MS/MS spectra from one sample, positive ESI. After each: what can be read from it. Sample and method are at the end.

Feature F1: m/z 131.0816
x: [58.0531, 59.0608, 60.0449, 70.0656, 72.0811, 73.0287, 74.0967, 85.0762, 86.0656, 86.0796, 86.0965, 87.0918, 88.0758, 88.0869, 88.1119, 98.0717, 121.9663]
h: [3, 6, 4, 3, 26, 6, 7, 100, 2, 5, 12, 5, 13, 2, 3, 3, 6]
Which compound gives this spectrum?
C5H11N2O2+; most likely C5H10N2O2 as [M+H]+. No structure assigned. Confidence 0.92. RT = 7.2 min.
Ranked candidates for C5H10N2O2 [M+H]+: 5-methylpyrazolidine-3-carboxylic acid, CC1CC(C(=O)O)NN1 (7%); O=C(O)C1CCCNN1 (6%); 2-(1-aminoethylideneamino)propanoic acid, CC(N)=NC(C)C(=O)O (3%); something else (84%)
Peak formulas, by exact mass: 88.0758 C4H10NO+ (loss of HNCO); 87.0918 C4H11N2+ (loss of CO2); 85.0762 C4H9N2+ (loss of CH2O2); 73.0287 C3H5O2+ (loss of C2H6N2); 72.0811 C4H10N+ (loss of CHNO2); 59.0608 C2H7N2+ (loss of C3H4O2)

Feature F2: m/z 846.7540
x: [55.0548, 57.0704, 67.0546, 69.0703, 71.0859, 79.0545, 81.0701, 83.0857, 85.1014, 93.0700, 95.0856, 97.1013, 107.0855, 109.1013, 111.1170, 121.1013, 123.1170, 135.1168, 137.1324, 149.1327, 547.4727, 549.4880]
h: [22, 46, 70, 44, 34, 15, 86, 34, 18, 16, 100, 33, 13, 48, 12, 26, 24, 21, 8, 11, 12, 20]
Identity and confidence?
C53H100NO6+; most likely C53H96O6 as [M+NH4]+. No structure assigned. Confidence 0.98. RT = 7.2 min.
Peak formulas, by exact mass: 549.4880 C35H65O4+; 547.4727 C35H63O4+; 149.1327 C11H17+; 137.1324 C10H17+; 135.1168 C10H15+; 123.1170 C9H15+; 121.1013 C9H13+; 111.1170 C8H15+; 109.1013 C8H13+; 107.0855 C8H11+; 97.1013 C7H13+; 95.0856 C7H11+; 93.0700 C7H9+; 85.1014 C6H13+; 83.0857 C6H11+; 81.0701 C6H9+; 79.0545 C6H7+; 71.0859 C5H11+; 69.0703 C5H9+; 67.0546 C5H7+; 57.0704 C4H9+; 55.0548 C4H7+

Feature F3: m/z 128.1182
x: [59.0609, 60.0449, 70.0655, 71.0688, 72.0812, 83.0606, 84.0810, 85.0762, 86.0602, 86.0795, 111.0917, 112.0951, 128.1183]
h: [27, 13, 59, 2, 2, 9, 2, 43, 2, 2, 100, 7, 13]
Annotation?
The ion is C6H14N3+. Confidence 1.00. RT = 7.3 min.
Ranked candidates for C6H13N3 [M+H]+: 2-(2-methyl-4,5-dihydroimidazol-1-yl)ethanamine, CC1=NCCN1CCN (10%); something else (90%)
Peak formulas, by exact mass: 128.1183 C6H14N3+ precursor; 111.0917 C6H11N2+ (loss of NH3); 85.0762 C4H9N2+ (loss of C2H5N); 83.0606 C4H7N2+ (loss of C2H7N); 70.0655 C4H8N+ (loss of C2H6N2); 59.0609 C2H7N2+ (loss of C4H7N)

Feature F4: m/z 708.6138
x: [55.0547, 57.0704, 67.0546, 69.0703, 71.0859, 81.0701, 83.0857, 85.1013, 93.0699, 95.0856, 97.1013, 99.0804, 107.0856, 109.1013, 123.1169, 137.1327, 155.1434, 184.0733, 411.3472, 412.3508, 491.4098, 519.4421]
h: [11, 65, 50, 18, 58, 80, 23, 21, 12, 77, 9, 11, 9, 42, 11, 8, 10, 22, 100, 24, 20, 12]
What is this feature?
Lipid: TG 40:2 (C43H78O6, [M+NH4]+). RT = 7.3 min.
Peak formulas, by exact mass: 519.4421 C33H59O4+ (loss of C10H23NO2); 491.4098 C31H55O4+; 411.3472 C25H47O4+; 155.1434 C10H19O+; 137.1327 C10H17+; 123.1169 C9H15+; 109.1013 C8H13+; 107.0856 C8H11+; 99.0804 C6H11O+; 97.1013 C7H13+; 95.0856 C7H11+; 93.0699 C7H9+; 85.1013 C6H13+; 83.0857 C6H11+; 81.0701 C6H9+; 71.0859 C5H11+; 69.0703 C5H9+; 67.0546 C5H7+; 57.0704 C4H9+; 55.0547 C4H7+

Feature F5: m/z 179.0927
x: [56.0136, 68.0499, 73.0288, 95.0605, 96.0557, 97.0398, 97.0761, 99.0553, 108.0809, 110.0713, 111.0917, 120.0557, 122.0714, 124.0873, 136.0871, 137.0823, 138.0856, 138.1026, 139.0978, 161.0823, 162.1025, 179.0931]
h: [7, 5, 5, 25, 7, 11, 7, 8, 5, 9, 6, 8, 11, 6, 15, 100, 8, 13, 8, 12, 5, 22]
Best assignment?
The ion is C8H11N4O+. Confidence 1.00. RT = 7.3 min.
Peak formulas, by exact mass: 179.0931 C8H11N4O+ precursor; 161.0823 C8H9N4+ (loss of H2O); 137.0823 C6H9N4+ (loss of C2H2O); 136.0871 C7H10N3+ (loss of HNCO); 124.0873 C6H10N3+ (loss of C2HNO); 122.0714 C6H8N3+ (loss of C2H3NO); 120.0557 C6H6N3+ (loss of C2H5NO); 111.0917 C6H11N2+ (loss of C2N2O); 110.0713 C5H8N3+ (loss of C3H3NO); 108.0809 C7H10N+ (loss of CHN3O); 99.0553 C4H7N2O+ (loss of C4H4N2); 97.0761 C5H9N2+ (loss of C3H2N2O); 97.0398 C4H5N2O+ (loss of C4H6N2); 96.0557 C4H6N3+ (loss of C4H5NO); 95.0605 C5H7N2+ (loss of C3H4N2O); 68.0499 C4H6N+ (loss of C4H5N3O); 56.0136 C2H2NO+ (loss of C6H9N3)

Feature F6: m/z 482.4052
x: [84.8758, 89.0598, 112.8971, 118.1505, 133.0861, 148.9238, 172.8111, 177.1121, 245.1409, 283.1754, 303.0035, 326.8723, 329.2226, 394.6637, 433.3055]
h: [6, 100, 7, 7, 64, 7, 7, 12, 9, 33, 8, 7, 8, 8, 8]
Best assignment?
C25H56NO7+; most likely C25H52O7 as [M+NH4]+. No structure assigned. Likely class: Organooxygen compounds. Confidence 0.96. RT = 7.3 min.
Ranked candidates for C25H52O7 [M+NH4]+: CCCCCCCCCCCCCOCCOCCOCCOCCOCCOCCO (50%); something else (50%)
Peak formulas, by exact mass: 283.1754 C12H27O7+ (loss of C13H29N)

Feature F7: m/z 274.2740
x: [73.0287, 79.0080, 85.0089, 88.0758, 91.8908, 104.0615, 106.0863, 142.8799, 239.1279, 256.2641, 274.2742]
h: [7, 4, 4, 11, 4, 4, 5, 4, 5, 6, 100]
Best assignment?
The ion is C16H36NO2+. Confidence 0.99. RT = 7.3 min.
Ranked candidates: Palmitic acid, CCCCCCCCCCCCCCCC(=O)O as [M+NH4]+ (30%); Lauryldiethanolamine, CCCCCCCCCCCCN(CCO)CCO as [M+H]+ (13%); Methyl pentadecanoate, CCCCCCCCCCCCCCC(=O)OC as [M+NH4]+ (4%); something else (53%)
Peak formulas, by exact mass: 274.2742 C16H36NO2+ precursor; 256.2641 C16H34NO+ (loss of H2O); 106.0863 C4H12NO2+ (loss of C12H24); 88.0758 C4H10NO+ (loss of C12H26O); 73.0287 C3H5O2+

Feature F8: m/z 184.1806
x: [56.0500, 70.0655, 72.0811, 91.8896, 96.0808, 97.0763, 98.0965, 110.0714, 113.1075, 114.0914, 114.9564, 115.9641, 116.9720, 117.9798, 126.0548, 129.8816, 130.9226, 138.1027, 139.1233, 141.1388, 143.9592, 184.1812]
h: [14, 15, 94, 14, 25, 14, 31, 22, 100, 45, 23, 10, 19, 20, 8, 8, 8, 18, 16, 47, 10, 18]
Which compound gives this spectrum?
The ion is C10H22N3+. Confidence 0.94. RT = 7.3 min.
Peak formulas, by exact mass: 184.1812 C10H22N3+ precursor; 141.1388 C8H17N2+ (loss of C2H5N); 139.1233 C8H15N2+ (loss of C2H7N); 113.1075 C6H13N2+ (loss of C4H9N); 98.0965 C6H12N+ (loss of C4H10N2); 97.0763 C5H9N2+ (loss of C5H13N); 96.0808 C6H10N+ (loss of C4H12N2); 72.0811 C4H10N+ (loss of C6H12N2); 70.0655 C4H8N+ (loss of C6H14N2); 56.0500 C3H6N+ (loss of C7H16N2)

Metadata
Mass spectrometer: Q Exactive
Study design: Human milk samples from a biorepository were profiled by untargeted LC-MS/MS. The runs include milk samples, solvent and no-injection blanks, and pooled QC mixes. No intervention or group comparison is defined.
Run type: blank
Method: solvent blank
Keywords: Human milk, Breastmilk
